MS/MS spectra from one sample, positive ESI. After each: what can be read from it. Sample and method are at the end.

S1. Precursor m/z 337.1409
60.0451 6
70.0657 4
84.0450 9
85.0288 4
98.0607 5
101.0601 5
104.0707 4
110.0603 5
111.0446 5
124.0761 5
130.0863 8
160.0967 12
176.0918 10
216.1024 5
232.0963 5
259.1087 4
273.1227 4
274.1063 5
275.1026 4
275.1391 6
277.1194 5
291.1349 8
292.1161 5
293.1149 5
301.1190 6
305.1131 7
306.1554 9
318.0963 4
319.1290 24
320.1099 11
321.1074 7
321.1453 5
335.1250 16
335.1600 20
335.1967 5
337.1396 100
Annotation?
Ion formula C16H21N2O6+; adduct and structure open. RT = 2.7 min.
Annotated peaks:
60.0451 C2H6NO+
70.0657 C4H8N+
84.0450 C4H6NO+
85.0288 C4H5O2+
98.0607 C5H8NO+
101.0601 C5H9O2+
104.0707 C4H10NO2+
110.0603 C6H8NO+
111.0446 C6H7O2+
124.0761 C7H10NO+
130.0863 C6H12NO2+
160.0967 C7H14NO3+
176.0918 C7H14NO4+
216.1024 C13H14NO2+
232.0963 C13H14NO3+
259.1087 C14H15N2O3+ (loss of C2H6O3)
273.1227 C15H17N2O3+ (loss of CH2O2 + H2O)
275.1026 C14H15N2O4+ (loss of C2H6O2)
275.1391 C15H19N2O3+ (loss of CH2O3)
277.1194 C14H17N2O4+ (loss of C2H4O2)
291.1349 C15H19N2O4+ (loss of CH2O2)
293.1149 C14H17N2O5+ (loss of C2H4O)
301.1190 C16H17N2O4+ (loss of 2 H2O)
305.1131 C15H17N2O5+ (loss of CH4O)
319.1290 C16H19N2O5+ (loss of H2O)
321.1074 C15H17N2O6+ (loss of CH4)
337.1396 precursor

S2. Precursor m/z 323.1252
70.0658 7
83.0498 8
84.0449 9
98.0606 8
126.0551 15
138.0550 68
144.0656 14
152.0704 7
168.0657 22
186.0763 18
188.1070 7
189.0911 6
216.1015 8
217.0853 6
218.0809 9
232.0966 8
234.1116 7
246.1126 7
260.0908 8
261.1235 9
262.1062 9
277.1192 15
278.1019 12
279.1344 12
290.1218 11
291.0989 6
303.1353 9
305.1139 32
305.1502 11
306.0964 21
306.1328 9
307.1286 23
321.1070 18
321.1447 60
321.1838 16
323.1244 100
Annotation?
Ion formula C15H19N2O6+; adduct and structure open. RT = 2.6 min.
Annotated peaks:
70.0658 C4H8N+
83.0498 C5H7O+
84.0449 C4H6NO+
98.0606 C5H8NO+
126.0551 C6H8NO2+
138.0550 C7H8NO2+
144.0656 C6H10NO3+
152.0704 C8H10NO2+
168.0657 C8H10NO3+
186.0763 C8H12NO4+
188.1070 C12H14NO+
189.0911 C12H13O2+
216.1015 C13H14NO2+
217.0853 C13H13O3+
218.0809 C12H12NO3+
232.0966 C13H14NO3+ (loss of C2H5NO3)
246.1126 C14H16NO3+ (loss of CH3NO3)
261.1235 C14H17N2O3+ (loss of CH2O3)
277.1192 C14H17N2O4+ (loss of CH2O2)
278.1019 C14H16NO5+ (loss of CH3NO)
279.1344 C14H19N2O4+ (loss of CO2)
291.0989 C14H15N2O5+ (loss of CH4O)
305.1139 C15H17N2O5+ (loss of H2O)
306.0964 C15H16NO6+ (loss of NH3)
323.1244 precursor

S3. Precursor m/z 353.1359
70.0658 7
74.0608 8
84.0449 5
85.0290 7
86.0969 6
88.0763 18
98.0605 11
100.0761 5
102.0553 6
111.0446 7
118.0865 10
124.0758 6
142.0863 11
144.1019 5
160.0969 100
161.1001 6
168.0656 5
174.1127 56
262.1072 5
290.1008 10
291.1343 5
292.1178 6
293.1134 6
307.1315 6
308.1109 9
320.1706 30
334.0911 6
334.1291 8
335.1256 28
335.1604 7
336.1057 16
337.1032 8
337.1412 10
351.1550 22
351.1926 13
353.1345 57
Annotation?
Ion formula C16H21N2O7+; adduct and structure open. RT = 2.9 min.
Annotated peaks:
70.0658 C4H8N+
74.0608 C3H8NO+
84.0449 C4H6NO+
85.0290 C4H5O2+
86.0969 C5H12N+
88.0763 C4H10NO+
98.0605 C5H8NO+
100.0761 C5H10NO+
102.0553 C4H8NO2+
111.0446 C6H7O2+
118.0865 C5H12NO2+
124.0758 C7H10NO+
142.0863 C7H12NO2+
144.1019 C7H14NO2+
160.0969 C7H14NO3+
168.0656 C8H10NO3+
174.1127 C8H16NO3+
262.1072 C14H16NO4+ (loss of C2H5NO3)
291.1343 C15H19N2O4+ (loss of CH2O3)
292.1178 C15H18NO5+ (loss of CH3NO2)
293.1134 C14H17N2O5+ (loss of C2H4O2)
335.1256 C16H19N2O6+ (loss of H2O)
337.1032 C15H17N2O7+ (loss of CH4)
353.1345 precursor

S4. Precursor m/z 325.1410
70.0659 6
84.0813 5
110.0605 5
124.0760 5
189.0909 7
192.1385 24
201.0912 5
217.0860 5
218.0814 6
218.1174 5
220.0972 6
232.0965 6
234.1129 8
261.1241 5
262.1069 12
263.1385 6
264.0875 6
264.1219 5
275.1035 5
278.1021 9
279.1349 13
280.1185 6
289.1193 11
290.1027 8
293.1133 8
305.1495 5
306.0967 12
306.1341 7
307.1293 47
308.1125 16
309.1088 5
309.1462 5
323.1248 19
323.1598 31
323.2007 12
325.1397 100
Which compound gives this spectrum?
Ion formula C15H21N2O6+; adduct and structure open. RT = 2.9 min.
Annotated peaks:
70.0659 C4H8N+
84.0813 C5H10N+
110.0605 C6H8NO+
124.0760 C7H10NO+
189.0909 C12H13O2+
192.1385 C12H18NO+
201.0912 C13H13O2+
217.0860 C13H13O3+
218.0814 C12H12NO3+
218.1174 C13H16NO2+
220.0972 C12H14NO3+
232.0965 C13H14NO3+ (loss of C2H7NO3)
234.1129 C13H16NO3+ (loss of C2H5NO3)
261.1241 C14H17N2O3+ (loss of CH2O2 + H2O)
262.1069 C14H16NO4+ (loss of CH5NO2)
263.1385 C14H19N2O3+ (loss of CH2O3)
264.0875 C13H14NO5+ (loss of C2H7NO)
275.1035 C14H15N2O4+ (loss of CH6O2)
278.1021 C14H16NO5+ (loss of CH5NO)
279.1349 C14H19N2O4+ (loss of CH2O2)
280.1185 C14H18NO5+ (loss of CH3NO)
289.1193 C15H17N2O4+ (loss of 2 H2O)
290.1027 C15H16NO5+ (loss of H2O + NH3)
293.1133 C14H17N2O5+ (loss of CH4O)
307.1293 C15H19N2O5+ (loss of H2O)
308.1125 C15H18NO6+ (loss of NH3)
309.1088 C14H17N2O6+ (loss of CH4)
325.1397 precursor

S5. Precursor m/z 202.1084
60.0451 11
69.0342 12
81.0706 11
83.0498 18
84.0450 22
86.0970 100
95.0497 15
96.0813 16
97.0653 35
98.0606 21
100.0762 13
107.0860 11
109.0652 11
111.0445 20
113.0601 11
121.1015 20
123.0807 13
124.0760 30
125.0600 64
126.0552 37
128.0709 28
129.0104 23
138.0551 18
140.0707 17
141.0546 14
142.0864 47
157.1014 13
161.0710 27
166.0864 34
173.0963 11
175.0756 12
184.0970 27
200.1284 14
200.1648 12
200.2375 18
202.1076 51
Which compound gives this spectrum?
Ion formula C9H16NO4+; adduct and structure open. RT = 2.8 min.
Annotated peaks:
60.0451 C2H6NO+
69.0342 C4H5O+
81.0706 C6H9+
83.0498 C5H7O+
84.0450 C4H6NO+
86.0970 C5H12N+
95.0497 C6H7O+
96.0813 C6H10N+
97.0653 C6H9O+
98.0606 C5H8NO+
100.0762 C5H10NO+
107.0860 C8H11+ (loss of CH5NO4)
109.0652 C7H9O+ (loss of C2H7NO3)
111.0445 C6H7O2+ (loss of C3H9NO2)
113.0601 C6H9O2+ (loss of C3H7NO2)
123.0807 C8H11O+ (loss of CH5NO3)
124.0760 C7H10NO+ (loss of C2H6O3)
125.0600 C7H9O2+ (loss of C2H7NO2)
126.0552 C6H8NO2+ (loss of C3H8O2)
128.0709 C6H10NO2+ (loss of C3H6O2)
138.0551 C7H8NO2+ (loss of C2H8O2)
140.0707 C7H10NO2+ (loss of C2H6O2)
141.0546 C7H9O3+ (loss of C2H7NO)
142.0864 C7H12NO2+ (loss of C2H4O2)
166.0864 C9H12NO2+ (loss of 2 H2O)
184.0970 C9H14NO3+ (loss of H2O)
202.1076 precursor

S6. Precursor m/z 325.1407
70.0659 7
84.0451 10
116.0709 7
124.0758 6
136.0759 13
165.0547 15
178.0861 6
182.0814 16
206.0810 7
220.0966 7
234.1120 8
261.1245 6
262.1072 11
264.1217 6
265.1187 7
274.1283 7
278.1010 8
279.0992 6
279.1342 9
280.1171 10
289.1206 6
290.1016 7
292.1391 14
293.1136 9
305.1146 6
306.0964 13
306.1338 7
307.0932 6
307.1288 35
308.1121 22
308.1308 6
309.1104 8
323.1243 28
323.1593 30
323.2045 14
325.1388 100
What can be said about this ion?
Ion formula C15H21N2O6+; adduct and structure open. RT = 2.6 min.
Annotated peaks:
70.0659 C4H8N+
84.0451 C4H6NO+
116.0709 C5H10NO2+
124.0758 C7H10NO+
136.0759 C8H10NO+
165.0547 C9H9O3+
178.0861 C10H12NO2+
182.0814 C9H12NO3+
206.0810 C11H12NO3+
220.0966 C12H14NO3+
234.1120 C13H16NO3+ (loss of C2H5NO3)
261.1245 C14H17N2O3+ (loss of CH2O2 + H2O)
262.1072 C14H16NO4+ (loss of CH5NO2)
265.1187 C13H17N2O4+ (loss of C2H4O2)
279.0992 C13H15N2O5+ (loss of C2H6O)
279.1342 C14H19N2O4+ (loss of CH2O2)
280.1171 C14H18NO5+ (loss of CH3NO)
289.1206 C15H17N2O4+ (loss of 2 H2O)
290.1016 C15H16NO5+ (loss of H2O + NH3)
293.1136 C14H17N2O5+ (loss of CH4O)
307.1288 C15H19N2O5+ (loss of H2O)
308.1121 C15H18NO6+ (loss of NH3)
309.1104 C14H17N2O6+ (loss of CH4)
325.1388 precursor

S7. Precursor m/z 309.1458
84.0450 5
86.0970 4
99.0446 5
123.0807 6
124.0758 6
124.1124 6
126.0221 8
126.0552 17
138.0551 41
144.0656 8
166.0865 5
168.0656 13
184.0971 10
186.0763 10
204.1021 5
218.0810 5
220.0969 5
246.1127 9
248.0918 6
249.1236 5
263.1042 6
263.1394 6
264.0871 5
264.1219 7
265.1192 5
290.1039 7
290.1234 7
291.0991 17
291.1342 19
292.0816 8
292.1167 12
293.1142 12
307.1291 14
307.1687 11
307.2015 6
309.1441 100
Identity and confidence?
Ion formula C15H21N2O5+; adduct and structure open. RT = 2.7 min.
Annotated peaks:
84.0450 C4H6NO+
86.0970 C5H12N+
99.0446 C5H7O2+
123.0807 C8H11O+
124.0758 C7H10NO+
124.1124 C8H14N+
126.0552 C6H8NO2+
138.0551 C7H8NO2+
144.0656 C6H10NO3+
166.0865 C9H12NO2+
168.0656 C8H10NO3+
184.0971 C9H14NO3+
186.0763 C8H12NO4+
204.1021 C12H14NO2+
218.0810 C12H12NO3+ (loss of C3H9NO2)
220.0969 C12H14NO3+ (loss of C3H7NO2)
246.1127 C14H16NO3+ (loss of CH5NO2)
248.0918 C13H14NO4+ (loss of C2H7NO)
249.1236 C13H17N2O3+ (loss of C2H4O2)
263.1042 C13H15N2O4+ (loss of C2H6O)
263.1394 C14H19N2O3+ (loss of CH2O2)
264.0871 C13H14NO5+ (loss of C2H7N)
265.1192 C13H17N2O4+ (loss of C2H4O)
291.1342 C15H19N2O4+ (loss of H2O)
293.1142 C14H17N2O5+ (loss of CH4)
309.1441 precursor

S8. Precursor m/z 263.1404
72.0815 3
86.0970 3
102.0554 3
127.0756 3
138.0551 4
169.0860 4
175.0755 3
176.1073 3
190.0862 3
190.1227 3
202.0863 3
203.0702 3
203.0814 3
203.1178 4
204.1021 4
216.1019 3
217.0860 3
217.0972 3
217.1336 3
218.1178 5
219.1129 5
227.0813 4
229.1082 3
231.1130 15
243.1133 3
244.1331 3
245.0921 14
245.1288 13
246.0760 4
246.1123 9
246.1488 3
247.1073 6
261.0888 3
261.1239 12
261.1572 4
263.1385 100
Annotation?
Ion formula C14H19N2O3+; adduct and structure open. RT = 2.9 min.
Annotated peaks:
72.0815 C4H10N+
86.0970 C5H12N+
102.0554 C4H8NO2+
127.0756 C7H11O2+
138.0551 C7H8NO2+
169.0860 C9H13O3+ (loss of C5H6N2)
175.0755 C11H11O2+ (loss of C3H8N2O)
176.1073 C11H14NO+ (loss of C3H5NO2)
190.0862 C11H12NO2+ (loss of C3H7NO)
190.1227 C12H16NO+ (loss of C2H3NO2)
202.0863 C12H12NO2+ (loss of C2H7NO)
203.0702 C12H11O3+ (loss of C2H8N2)
203.0814 C11H11N2O2+ (loss of C3H8O)
203.1178 C12H15N2O+ (loss of C2H4O2)
204.1021 C12H14NO2+ (loss of C2H5NO)
216.1019 C13H14NO2+ (loss of CH5NO)
217.0860 C13H13O3+ (loss of CH6N2)
217.0972 C12H13N2O2+ (loss of C2H6O)
217.1336 C13H17N2O+ (loss of CH2O2)
218.1178 C13H16NO2+ (loss of CH3NO)
219.1129 C12H15N2O2+ (loss of C2H4O)
231.1130 C13H15N2O2+ (loss of CH4O)
245.1288 C14H17N2O2+ (loss of H2O)
246.1123 C14H16NO3+ (loss of NH3)
247.1073 C13H15N2O3+ (loss of CH4)
263.1385 precursor

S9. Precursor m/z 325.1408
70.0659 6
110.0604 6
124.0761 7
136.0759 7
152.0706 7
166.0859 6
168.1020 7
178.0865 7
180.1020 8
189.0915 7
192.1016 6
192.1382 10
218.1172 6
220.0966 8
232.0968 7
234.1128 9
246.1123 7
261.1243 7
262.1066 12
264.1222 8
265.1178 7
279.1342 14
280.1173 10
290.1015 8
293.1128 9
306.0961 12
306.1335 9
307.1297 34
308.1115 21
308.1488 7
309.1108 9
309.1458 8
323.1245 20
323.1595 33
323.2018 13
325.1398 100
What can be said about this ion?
Ion formula C15H21N2O6+; adduct and structure open. RT = 2.8 min.
Annotated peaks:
70.0659 C4H8N+
110.0604 C6H8NO+
124.0761 C7H10NO+
136.0759 C8H10NO+
152.0706 C8H10NO2+
166.0859 C9H12NO2+
168.1020 C9H14NO2+
178.0865 C10H12NO2+
180.1020 C10H14NO2+
189.0915 C12H13O2+
192.1016 C11H14NO2+
192.1382 C12H18NO+
218.1172 C13H16NO2+
220.0966 C12H14NO3+
232.0968 C13H14NO3+ (loss of C2H7NO3)
234.1128 C13H16NO3+ (loss of C2H5NO3)
246.1123 C14H16NO3+ (loss of CH5NO3)
261.1243 C14H17N2O3+ (loss of CH2O2 + H2O)
262.1066 C14H16NO4+ (loss of CH5NO2)
264.1222 C14H18NO4+ (loss of CH3NO2)
265.1178 C13H17N2O4+ (loss of C2H4O2)
279.1342 C14H19N2O4+ (loss of CH2O2)
280.1173 C14H18NO5+ (loss of CH3NO)
290.1015 C15H16NO5+ (loss of H2O + NH3)
293.1128 C14H17N2O5+ (loss of CH4O)
307.1297 C15H19N2O5+ (loss of H2O)
325.1398 precursor

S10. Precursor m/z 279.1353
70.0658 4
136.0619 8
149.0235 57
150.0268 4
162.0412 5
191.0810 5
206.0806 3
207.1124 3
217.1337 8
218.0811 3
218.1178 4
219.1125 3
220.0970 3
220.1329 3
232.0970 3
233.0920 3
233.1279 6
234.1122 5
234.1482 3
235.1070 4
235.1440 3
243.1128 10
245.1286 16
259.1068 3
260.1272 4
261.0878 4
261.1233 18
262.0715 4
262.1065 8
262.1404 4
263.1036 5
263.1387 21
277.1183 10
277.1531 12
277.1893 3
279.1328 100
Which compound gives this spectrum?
Ion formula C14H19N2O4+; adduct and structure open. RT = 2.6 min.
Annotated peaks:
70.0658 C4H8N+
149.0235 C8H5O3+
191.0810 C10H11N2O2+ (loss of C4H8O2)
206.0806 C11H12NO3+ (loss of C3H7NO)
207.1124 C11H15N2O2+ (loss of C3H4O2)
217.1337 C13H17N2O+ (loss of CH2O3)
218.0811 C12H12NO3+ (loss of C2H7NO)
218.1178 C13H16NO2+ (loss of CH3NO2)
219.1125 C12H15N2O2+ (loss of C2H4O2)
220.0970 C12H14NO3+ (loss of C2H5NO)
220.1329 C13H18NO2+ (loss of CHNO2)
232.0970 C13H14NO3+ (loss of CH5NO)
233.0920 C12H13N2O3+ (loss of C2H6O)
233.1279 C13H17N2O2+ (loss of CH2O2)
234.1122 C13H16NO3+ (loss of CH3NO)
235.1070 C12H15N2O3+ (loss of C2H4O)
235.1440 C13H19N2O2+ (loss of CO2)
243.1128 C14H15N2O2+ (loss of 2 H2O)
261.1233 C14H17N2O3+ (loss of H2O)
262.1065 C14H16NO4+ (loss of NH3)
263.1036 C13H15N2O4+ (loss of CH4)
279.1328 precursor

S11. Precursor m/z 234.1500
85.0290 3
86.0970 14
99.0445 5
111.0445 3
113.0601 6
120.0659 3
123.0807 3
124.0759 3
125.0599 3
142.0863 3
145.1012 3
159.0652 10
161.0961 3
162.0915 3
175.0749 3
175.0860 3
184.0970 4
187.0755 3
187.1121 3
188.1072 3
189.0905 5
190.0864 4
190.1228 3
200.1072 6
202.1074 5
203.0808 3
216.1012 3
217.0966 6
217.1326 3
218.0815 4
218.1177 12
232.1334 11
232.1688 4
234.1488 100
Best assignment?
Ion formula C14H20NO2+; adduct and structure open. RT = 2.8 min.
Annotated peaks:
85.0290 C4H5O2+
86.0970 C5H12N+
99.0445 C5H7O2+
111.0445 C6H7O2+
113.0601 C6H9O2+
123.0807 C8H11O+
124.0759 C7H10NO+
125.0599 C7H9O2+
142.0863 C7H12NO2+ (loss of C7H8)
145.1012 C11H13+ (loss of C3H7NO2)
161.0961 C11H13O+ (loss of C3H7NO)
162.0915 C10H12NO+ (loss of C4H8O)
175.0749 C11H11O2+ (loss of C3H9N)
187.1121 C13H15O+ (loss of CH5NO)
188.1072 C12H14NO+ (loss of C2H6O)
189.0905 C12H13O2+ (loss of C2H7N)
190.0864 C11H12NO2+ (loss of C3H8)
190.1228 C12H16NO+ (loss of C2H4O)
200.1072 C13H14NO+ (loss of CH6O)
218.1177 C13H16NO2+ (loss of CH4)
234.1488 precursor

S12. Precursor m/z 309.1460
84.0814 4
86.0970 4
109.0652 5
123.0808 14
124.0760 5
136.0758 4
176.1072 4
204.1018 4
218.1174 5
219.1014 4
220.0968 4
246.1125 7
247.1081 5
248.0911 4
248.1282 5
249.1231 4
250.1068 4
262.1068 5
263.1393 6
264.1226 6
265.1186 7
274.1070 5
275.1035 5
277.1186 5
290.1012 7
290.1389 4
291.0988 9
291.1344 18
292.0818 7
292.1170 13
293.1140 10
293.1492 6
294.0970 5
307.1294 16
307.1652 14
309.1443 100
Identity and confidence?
Ion formula C15H21N2O5+; adduct and structure open. RT = 2.9 min.
Annotated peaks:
84.0814 C5H10N+
86.0970 C5H12N+
109.0652 C7H9O+
123.0808 C8H11O+
124.0760 C7H10NO+
136.0758 C8H10NO+
176.1072 C11H14NO+
204.1018 C12H14NO2+
218.1174 C13H16NO2+ (loss of C2H5NO3)
219.1014 C13H15O3+ (loss of C2H6N2O2)
220.0968 C12H14NO3+ (loss of C3H7NO2)
246.1125 C14H16NO3+ (loss of CH5NO2)
247.1081 C13H15N2O3+ (loss of C2H6O2)
248.0911 C13H14NO4+ (loss of C2H7NO)
248.1282 C14H18NO3+ (loss of CH3NO2)
249.1231 C13H17N2O3+ (loss of C2H4O2)
250.1068 C13H16NO4+ (loss of C2H5NO)
262.1068 C14H16NO4+ (loss of CH5NO)
263.1393 C14H19N2O3+ (loss of CH2O2)
264.1226 C14H18NO4+ (loss of CH3NO)
265.1186 C13H17N2O4+ (loss of C2H4O)
274.1070 C15H16NO4+ (loss of H2O + NH3)
275.1035 C14H15N2O4+ (loss of CH6O)
277.1186 C14H17N2O4+ (loss of CH4O)
291.1344 C15H19N2O4+ (loss of H2O)
292.1170 C15H18NO5+ (loss of NH3)
293.1140 C14H17N2O5+ (loss of CH4)
309.1443 precursor

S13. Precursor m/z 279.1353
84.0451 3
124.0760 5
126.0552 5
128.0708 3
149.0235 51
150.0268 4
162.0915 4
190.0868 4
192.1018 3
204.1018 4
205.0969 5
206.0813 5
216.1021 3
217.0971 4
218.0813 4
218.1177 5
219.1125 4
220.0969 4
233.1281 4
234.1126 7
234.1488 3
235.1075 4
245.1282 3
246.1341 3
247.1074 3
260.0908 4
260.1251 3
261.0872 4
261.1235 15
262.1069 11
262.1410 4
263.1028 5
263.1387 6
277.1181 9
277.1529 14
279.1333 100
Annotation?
Ion formula C14H19N2O4+; adduct and structure open. RT = 2.8 min.
Annotated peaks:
84.0451 C4H6NO+
124.0760 C7H10NO+
126.0552 C6H8NO2+
128.0708 C6H10NO2+
149.0235 C8H5O3+
162.0915 C10H12NO+
190.0868 C11H12NO2+ (loss of C3H7NO2)
192.1018 C11H14NO2+ (loss of C3H5NO2)
204.1018 C12H14NO2+ (loss of C2H5NO2)
205.0969 C11H13N2O2+ (loss of C3H6O2)
206.0813 C11H12NO3+ (loss of C3H7NO)
216.1021 C13H14NO2+ (loss of CH5NO2)
217.0971 C12H13N2O2+ (loss of C2H6O2)
218.0813 C12H12NO3+ (loss of C2H7NO)
218.1177 C13H16NO2+ (loss of CH3NO2)
219.1125 C12H15N2O2+ (loss of C2H4O2)
220.0969 C12H14NO3+ (loss of C2H5NO)
233.1281 C13H17N2O2+ (loss of CH2O2)
234.1126 C13H16NO3+ (loss of CH3NO)
235.1075 C12H15N2O3+ (loss of C2H4O)
247.1074 C13H15N2O3+ (loss of CH4O)
261.1235 C14H17N2O3+ (loss of H2O)
262.1069 C14H16NO4+ (loss of NH3)
263.1028 C13H15N2O4+ (loss of CH4)
279.1333 precursor

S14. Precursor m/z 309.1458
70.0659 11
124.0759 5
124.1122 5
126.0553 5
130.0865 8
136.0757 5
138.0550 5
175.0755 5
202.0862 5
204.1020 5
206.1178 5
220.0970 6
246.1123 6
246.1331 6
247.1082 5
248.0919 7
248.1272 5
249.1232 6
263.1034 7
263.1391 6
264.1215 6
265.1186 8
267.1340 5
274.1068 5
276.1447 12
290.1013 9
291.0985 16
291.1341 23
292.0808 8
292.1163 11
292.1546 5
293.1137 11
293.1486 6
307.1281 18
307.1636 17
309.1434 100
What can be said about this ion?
Ion formula C15H21N2O5+; adduct and structure open. RT = 2.6 min.
Annotated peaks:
70.0659 C4H8N+
124.0759 C7H10NO+
124.1122 C8H14N+
126.0553 C6H8NO2+
130.0865 C6H12NO2+
136.0757 C8H10NO+
138.0550 C7H8NO2+
175.0755 C11H11O2+
202.0862 C12H12NO2+
204.1020 C12H14NO2+
206.1178 C12H16NO2+
220.0970 C12H14NO3+ (loss of C3H7NO2)
246.1123 C14H16NO3+ (loss of CH5NO2)
247.1082 C13H15N2O3+ (loss of C2H6O2)
248.0919 C13H14NO4+ (loss of C2H7NO)
249.1232 C13H17N2O3+ (loss of C2H4O2)
263.1034 C13H15N2O4+ (loss of C2H6O)
263.1391 C14H19N2O3+ (loss of CH2O2)
265.1186 C13H17N2O4+ (loss of C2H4O)
267.1340 C13H19N2O4+ (loss of C2H2O)
274.1068 C15H16NO4+ (loss of H2O + NH3)
291.1341 C15H19N2O4+ (loss of H2O)
293.1137 C14H17N2O5+ (loss of CH4)
309.1434 precursor

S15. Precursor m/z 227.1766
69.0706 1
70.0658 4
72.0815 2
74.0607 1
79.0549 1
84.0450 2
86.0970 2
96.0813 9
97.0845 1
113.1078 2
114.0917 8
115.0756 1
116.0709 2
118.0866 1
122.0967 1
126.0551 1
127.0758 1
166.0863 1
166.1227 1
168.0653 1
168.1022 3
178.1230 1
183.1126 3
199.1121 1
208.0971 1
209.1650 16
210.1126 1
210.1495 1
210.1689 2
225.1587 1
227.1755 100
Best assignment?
Ion formula C12H23N2O2+; adduct and structure open. RT = 2.9 min.
Annotated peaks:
69.0706 C5H9+
70.0658 C4H8N+
72.0815 C4H10N+
74.0607 C3H8NO+
79.0549 C6H7+
84.0450 C4H6NO+
86.0970 C5H12N+
96.0813 C6H10N+
113.1078 C6H13N2+
114.0917 C6H12NO+
115.0756 C6H11O2+
116.0709 C5H10NO2+
118.0866 C5H12NO2+
122.0967 C8H12N+
126.0551 C6H8NO2+
127.0758 C7H11O2+
166.1227 C10H16NO+ (loss of C2H7NO)
168.1022 C9H14NO2+ (loss of C3H9N)
178.1230 C11H16NO+ (loss of CH7NO)
183.1126 C9H15N2O2+ (loss of C3H8)
209.1650 C12H21N2O+ (loss of H2O)
210.1495 C12H20NO2+ (loss of NH3)
227.1755 precursor

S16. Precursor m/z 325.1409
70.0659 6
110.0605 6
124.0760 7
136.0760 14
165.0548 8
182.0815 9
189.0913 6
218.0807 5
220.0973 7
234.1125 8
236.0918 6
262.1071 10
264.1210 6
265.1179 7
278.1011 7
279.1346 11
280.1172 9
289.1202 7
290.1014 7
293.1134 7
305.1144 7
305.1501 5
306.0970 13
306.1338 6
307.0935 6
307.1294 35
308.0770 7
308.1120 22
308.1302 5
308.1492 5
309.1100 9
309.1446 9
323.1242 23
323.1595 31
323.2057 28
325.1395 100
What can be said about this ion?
Ion formula C15H21N2O6+; adduct and structure open. RT = 2.7 min.
Annotated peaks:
70.0659 C4H8N+
110.0605 C6H8NO+
124.0760 C7H10NO+
136.0760 C8H10NO+
165.0548 C9H9O3+
182.0815 C9H12NO3+
189.0913 C12H13O2+
218.0807 C12H12NO3+
220.0973 C12H14NO3+
234.1125 C13H16NO3+ (loss of C2H5NO3)
236.0918 C12H14NO4+ (loss of C3H7NO2)
262.1071 C14H16NO4+ (loss of CH5NO2)
265.1179 C13H17N2O4+ (loss of C2H4O2)
279.1346 C14H19N2O4+ (loss of CH2O2)
280.1172 C14H18NO5+ (loss of CH3NO)
289.1202 C15H17N2O4+ (loss of 2 H2O)
290.1014 C15H16NO5+ (loss of H2O + NH3)
293.1134 C14H17N2O5+ (loss of CH4O)
307.1294 C15H19N2O5+ (loss of H2O)
308.1120 C15H18NO6+ (loss of NH3)
309.1100 C14H17N2O6+ (loss of CH4)
325.1395 precursor

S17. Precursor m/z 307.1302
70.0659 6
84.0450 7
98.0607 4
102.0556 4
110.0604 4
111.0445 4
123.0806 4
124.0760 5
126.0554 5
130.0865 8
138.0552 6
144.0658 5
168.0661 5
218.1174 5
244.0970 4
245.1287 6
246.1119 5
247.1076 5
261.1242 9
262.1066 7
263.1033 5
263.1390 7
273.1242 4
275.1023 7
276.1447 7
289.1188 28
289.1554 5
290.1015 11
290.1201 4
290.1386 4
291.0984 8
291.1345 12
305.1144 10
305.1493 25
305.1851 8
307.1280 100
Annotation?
Ion formula C15H19N2O5+; adduct and structure open. Possibly an in-source product of S16. RT = 2.7 min.
Annotated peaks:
70.0659 C4H8N+
84.0450 C4H6NO+
98.0607 C5H8NO+
102.0556 C4H8NO2+
110.0604 C6H8NO+
111.0445 C6H7O2+
123.0806 C8H11O+
124.0760 C7H10NO+
126.0554 C6H8NO2+
130.0865 C6H12NO2+
138.0552 C7H8NO2+
144.0658 C6H10NO3+
168.0661 C8H10NO3+
218.1174 C13H16NO2+ (loss of C2H3NO3)
244.0970 C14H14NO3+ (loss of CH5NO2)
245.1287 C14H17N2O2+ (loss of CH2O3)
246.1119 C14H16NO3+ (loss of CH3NO2)
247.1076 C13H15N2O3+ (loss of C2H4O2)
261.1242 C14H17N2O3+ (loss of CH2O2)
262.1066 C14H16NO4+ (loss of CH3NO)
263.1033 C13H15N2O4+ (loss of C2H4O)
263.1390 C14H19N2O3+ (loss of CO2)
275.1023 C14H15N2O4+ (loss of CH4O)
289.1188 C15H17N2O4+ (loss of H2O)
290.1015 C15H16NO5+ (loss of NH3)
291.0984 C14H15N2O5+ (loss of CH4)
307.1280 precursor

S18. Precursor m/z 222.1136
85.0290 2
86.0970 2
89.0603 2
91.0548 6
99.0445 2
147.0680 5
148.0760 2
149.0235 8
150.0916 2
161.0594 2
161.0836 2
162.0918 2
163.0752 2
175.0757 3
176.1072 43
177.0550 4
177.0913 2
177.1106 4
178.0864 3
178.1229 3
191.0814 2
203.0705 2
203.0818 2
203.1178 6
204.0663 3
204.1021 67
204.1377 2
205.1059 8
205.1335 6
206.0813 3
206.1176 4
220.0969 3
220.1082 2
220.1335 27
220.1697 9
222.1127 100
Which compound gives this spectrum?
Ion formula C12H16NO3+; adduct and structure open. RT = 2.9 min.
Annotated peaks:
91.0548 C7H7+
149.0235 C8H5O3+ (loss of C4H11N)
176.1072 C11H14NO+ (loss of CH2O2)
177.0550 C10H9O3+ (loss of C2H7N)
178.0864 C10H12NO2+ (loss of C2H4O)
178.1229 C11H16NO+ (loss of CO2)
204.1021 C12H14NO2+ (loss of H2O)
206.0813 C11H12NO3+ (loss of CH4)
222.1127 precursor

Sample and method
Listed for the study as a whole: Synechococcus, environmental samples
Acquired on: Q Exactive HF-X
Preparation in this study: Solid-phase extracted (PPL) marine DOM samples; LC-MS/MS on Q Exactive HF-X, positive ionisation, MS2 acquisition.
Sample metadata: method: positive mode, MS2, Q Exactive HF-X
Data set: DOM Interlab-LCMS 2021 - lab 18
